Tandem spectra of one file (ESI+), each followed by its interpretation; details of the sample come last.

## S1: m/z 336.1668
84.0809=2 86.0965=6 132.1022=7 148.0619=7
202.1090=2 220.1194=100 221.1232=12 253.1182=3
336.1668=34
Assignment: C15H22N5O4+; most likely C15H21N5O4 as [M+H]+. No structure assigned. Estimated probability 0.92. Retention time: 21 s.
Annotated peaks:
  m/z 86.0965 C5H12N+
  m/z 132.1022 C6H14NO2+
  m/z 148.0619 C6H6N5+
  m/z 220.1194 C10H14N5O+
  m/z 336.1668 C15H22N5O4+ (precursor)

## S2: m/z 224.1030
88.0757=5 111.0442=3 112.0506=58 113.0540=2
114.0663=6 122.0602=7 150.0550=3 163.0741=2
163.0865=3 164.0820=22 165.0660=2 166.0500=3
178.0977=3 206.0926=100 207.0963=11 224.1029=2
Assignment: C10H14N3O3+; most likely C10H13N3O3 as [M+H]+. No structure assigned. Estimated probability 0.80. Retention time: 27 s.
Annotated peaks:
  m/z 88.0757 C4H10NO+
  m/z 112.0506 C4H6N3O+
  m/z 114.0663 C4H8N3O+
  m/z 122.0602 C7H8NO+
  m/z 164.0820 C8H10N3O+ loss of C2H4O2
  m/z 206.0926 C10H12N3O2+ loss of H2O
  m/z 224.1029 C10H14N3O3+ (precursor)

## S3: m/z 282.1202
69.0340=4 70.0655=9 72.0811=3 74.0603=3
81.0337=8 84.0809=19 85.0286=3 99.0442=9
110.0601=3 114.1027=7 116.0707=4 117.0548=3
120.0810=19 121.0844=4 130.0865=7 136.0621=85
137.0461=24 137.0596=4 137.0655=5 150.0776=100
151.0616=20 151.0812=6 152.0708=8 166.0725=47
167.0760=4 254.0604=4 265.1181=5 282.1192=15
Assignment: Ion formula C11H16N5O4+; adduct and structure open. Likely class: Purine nucleosides. Estimated probability 0.97. Retention time: 30 s.
Annotated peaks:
  m/z 69.0340 C4H5O+
  m/z 70.0655 C4H8N+
  m/z 81.0337 C5H5O+
  m/z 84.0809 C5H10N+
  m/z 99.0442 C5H7O2+
  m/z 114.1027 C5H12N3+
  m/z 120.0810 C8H10N+
  m/z 130.0865 C6H12NO2+
  m/z 136.0621 C5H6N5+
  m/z 137.0461 C5H5N4O+
  m/z 150.0776 C6H8N5+
  m/z 151.0616 C6H7N4O+
  m/z 152.0708 C8H10NO2+
  m/z 166.0725 C6H8N5O+
  m/z 282.1192 C11H16N5O4+ (precursor)

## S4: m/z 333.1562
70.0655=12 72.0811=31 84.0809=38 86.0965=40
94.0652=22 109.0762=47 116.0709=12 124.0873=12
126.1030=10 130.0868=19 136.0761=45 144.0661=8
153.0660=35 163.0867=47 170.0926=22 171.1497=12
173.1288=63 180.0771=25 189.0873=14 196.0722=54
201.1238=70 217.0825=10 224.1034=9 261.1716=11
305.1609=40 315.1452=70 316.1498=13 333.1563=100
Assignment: Formula C16H20N4O4 ([M+H]+), rings plus double bonds: 9. No structure assigned. Retention time: 25 s.
Annotated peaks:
  m/z 70.0655 C4H8N+
  m/z 72.0811 C4H10N+
  m/z 84.0809 C5H10N+
  m/z 86.0965 C5H12N+
  m/z 94.0652 C6H8N+
  m/z 109.0762 C6H9N2+
  m/z 116.0709 C5H10NO2+
  m/z 124.0873 C6H10N3+
  m/z 126.1030 C6H12N3+
  m/z 130.0868 C6H12NO2+
  m/z 136.0761 C8H10NO+
  m/z 144.0661 C6H10NO3+
  m/z 153.0660 C7H9N2O2+
  m/z 163.0867 C9H11N2O+
  m/z 170.0926 C7H12N3O2+
  m/z 173.1288 C8H17N2O2+
  m/z 180.0771 C8H10N3O2+
  m/z 189.0873 C7H13N2O4+
  m/z 196.0722 C8H10N3O3+
  m/z 201.1238 C9H17N2O3+
  m/z 224.1034 C10H14N3O3+
  m/z 261.1716 C14H21N4O+ loss of C2O3
  m/z 305.1609 C15H21N4O3+ loss of CO
  m/z 315.1452 C16H19N4O3+ loss of H2O
  m/z 333.1563 C16H21N4O4+ (precursor)

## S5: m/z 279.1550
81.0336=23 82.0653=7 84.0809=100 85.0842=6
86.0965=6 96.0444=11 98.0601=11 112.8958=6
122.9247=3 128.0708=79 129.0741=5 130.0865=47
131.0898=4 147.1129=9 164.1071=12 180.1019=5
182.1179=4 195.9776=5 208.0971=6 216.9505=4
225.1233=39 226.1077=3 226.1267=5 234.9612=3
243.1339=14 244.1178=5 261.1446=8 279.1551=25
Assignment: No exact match. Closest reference: fructosyl-lysine, NC(CCCCNCC(=O)C(O)C(O)C(O)CO)C(=O)O ([M+H]+ 309.1656), shifted by -30.0106 (-CH2O). (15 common, 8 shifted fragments) So [M+H]+ of C11H22N2O6. The link is tentative. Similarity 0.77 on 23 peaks. Retention time: 13 s.
Annotated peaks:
  m/z 81.0336 C5H5O+
  m/z 82.0653 C5H8N+
  m/z 84.0809 C5H10N+
  m/z 86.0965 C5H12N+
  m/z 96.0444 C5H6NO+
  m/z 98.0601 C5H8NO+
  m/z 128.0708 C6H10NO2+
  m/z 130.0865 C6H12NO2+
  m/z 147.1129 C6H15N2O2+
  m/z 164.1071 C10H14NO+
  m/z 180.1019 C10H14NO2+ loss of CH9NO4
  m/z 182.1179 C10H16NO2+ loss of CH7NO4
  m/z 208.0971 C11H14NO3+ loss of H9NO3
  m/z 225.1233 C11H17N2O3+ loss of 3 H2O
  m/z 243.1339 C11H19N2O4+ loss of 2 H2O
  m/z 261.1446 C11H21N2O5+ loss of H2O
  m/z 279.1551 C11H23N2O6+ (precursor)

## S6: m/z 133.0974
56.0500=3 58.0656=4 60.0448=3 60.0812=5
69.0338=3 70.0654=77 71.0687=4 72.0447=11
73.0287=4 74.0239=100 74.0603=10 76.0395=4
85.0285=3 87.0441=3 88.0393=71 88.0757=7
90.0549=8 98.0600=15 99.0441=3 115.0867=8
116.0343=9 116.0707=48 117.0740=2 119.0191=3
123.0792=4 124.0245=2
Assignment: Ion formula C5H13N2O2+; adduct and structure open. Likely class: Carboxylic acids and derivatives. Estimated probability 1.00. Retention time: 14 s.
Annotated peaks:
  m/z 60.0812 C3H10N+ loss of C2H3NO2
  m/z 70.0654 C4H8N+ loss of CH5NO2
  m/z 72.0447 C3H6NO+ loss of C2H7NO
  m/z 74.0239 C2H4NO2+ loss of C3H9N
  m/z 74.0603 C3H8NO+ loss of C2H5NO
  m/z 76.0395 C2H6NO2+ loss of C3H7N
  m/z 88.0393 C3H6NO2+ loss of C2H7N
  m/z 88.0757 C4H10NO+ loss of CH3NO
  m/z 90.0549 C3H8NO2+ loss of C2H5N
  m/z 98.0600 C5H8NO+ loss of H2O + NH3
  m/z 115.0867 C5H11N2O+ loss of H2O
  m/z 116.0707 C5H10NO2+ loss of NH3

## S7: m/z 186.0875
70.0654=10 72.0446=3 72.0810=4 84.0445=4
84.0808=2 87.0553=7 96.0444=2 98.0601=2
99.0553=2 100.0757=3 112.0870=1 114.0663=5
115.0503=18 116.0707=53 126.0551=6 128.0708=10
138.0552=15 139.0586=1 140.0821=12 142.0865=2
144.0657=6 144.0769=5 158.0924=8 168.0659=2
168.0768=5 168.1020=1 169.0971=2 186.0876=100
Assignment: Ion formula probably C7H12N3O3+. Estimated probability 0.81. Retention time: 17 s.
Annotated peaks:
  m/z 70.0654 C4H8N+
  m/z 72.0446 C3H6NO+
  m/z 72.0810 C4H10N+
  m/z 84.0445 C4H6NO+
  m/z 84.0808 C5H10N+
  m/z 87.0553 C3H7N2O+ loss of C4H5NO2
  m/z 96.0444 C5H6NO+ loss of C2H6N2O2
  m/z 98.0601 C5H8NO+ loss of C2H4N2O2
  m/z 99.0553 C4H7N2O+ loss of C3H5NO2
  m/z 100.0757 C5H10NO+ loss of C2H2N2O2
  m/z 114.0663 C4H8N3O+ loss of C3H4O2
  m/z 115.0503 C4H7N2O2+ loss of C3H5NO
  m/z 116.0707 C5H10NO2+ loss of C2H2N2O
  m/z 126.0551 C6H8NO2+ loss of CH4N2O
  m/z 128.0708 C6H10NO2+ loss of CH2N2O
  m/z 140.0821 C6H10N3O+ loss of CH2O2
  m/z 144.0657 C6H10NO3+ loss of CH2N2
  m/z 144.0769 C5H10N3O2+ loss of C2H2O
  m/z 158.0924 C6H12N3O2+ loss of CO
  m/z 168.0768 C7H10N3O2+ loss of H2O
  m/z 186.0876 C7H12N3O3+ (precursor)

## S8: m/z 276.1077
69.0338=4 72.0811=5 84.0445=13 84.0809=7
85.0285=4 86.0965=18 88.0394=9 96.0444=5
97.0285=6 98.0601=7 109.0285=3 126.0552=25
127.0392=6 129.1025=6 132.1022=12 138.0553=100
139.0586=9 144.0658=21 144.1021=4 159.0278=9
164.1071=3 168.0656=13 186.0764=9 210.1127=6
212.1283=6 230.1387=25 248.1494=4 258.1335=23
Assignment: Ion formula C11H18NO7+; adduct and structure open. Estimated probability 0.99. Retention time: 22 s.
Ranked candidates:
  CC(O)=NC1C2OCC(O2)C(O)C1OC(C)C(=O)O as [M+H]+ 0.18
  N-Acetylmuramic Acid, CC(=O)NC1C(O)OC(CO)C(O)C1OC(C)C(=O)O as [M+H-H2O]+ 0.16
  none of these 0.66
Annotated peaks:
  m/z 72.0811 C4H10N+
  m/z 84.0445 C4H6NO+
  m/z 84.0809 C5H10N+
  m/z 86.0965 C5H12N+
  m/z 88.0394 C3H6NO2+
  m/z 96.0444 C5H6NO+
  m/z 97.0285 C5H5O2+
  m/z 98.0601 C5H8NO+
  m/z 126.0552 C6H8NO2+
  m/z 127.0392 C6H7O3+
  m/z 132.1022 C6H14NO2+
  m/z 138.0553 C7H8NO2+
  m/z 144.0658 C6H10NO3+
  m/z 144.1021 C7H14NO2+
  m/z 168.0656 C8H10NO3+
  m/z 186.0764 C8H12NO4+ loss of C3H6O3
